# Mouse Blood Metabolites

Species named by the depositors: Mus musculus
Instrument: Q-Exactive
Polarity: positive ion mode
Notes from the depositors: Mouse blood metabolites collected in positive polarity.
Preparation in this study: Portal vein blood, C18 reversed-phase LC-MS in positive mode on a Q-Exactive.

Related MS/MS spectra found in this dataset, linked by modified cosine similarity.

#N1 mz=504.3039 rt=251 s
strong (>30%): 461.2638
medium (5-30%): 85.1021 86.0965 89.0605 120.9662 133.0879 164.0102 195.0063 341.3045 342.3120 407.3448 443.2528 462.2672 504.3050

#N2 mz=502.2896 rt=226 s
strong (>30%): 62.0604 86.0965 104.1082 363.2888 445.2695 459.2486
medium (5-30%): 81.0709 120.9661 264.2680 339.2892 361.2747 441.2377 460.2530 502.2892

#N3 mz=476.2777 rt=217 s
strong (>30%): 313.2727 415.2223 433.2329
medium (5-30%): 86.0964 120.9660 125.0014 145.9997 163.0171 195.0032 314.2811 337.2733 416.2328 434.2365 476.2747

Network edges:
N3 to N2: +26.0119, +C2H2
N2 to N1: +2.0143, +H2

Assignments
N3: [M+Na]+ of C21H44NO7P. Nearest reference: LPE 16:0; the fit is partial.
N2: analog of N3 with +C2H2: C23H46NO7P as [M+Na]+ (level 3). Suggests C2H2 more (two carbons and a double bond).
N1: Fragments: 461.2638 C21H43NaO7P+, 443.2528 C21H41NaO6P+, 341.3045 C21H41O3+. [M+Na]+ of C23H48NO7P. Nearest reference: LPE 18:0; the fit is partial.
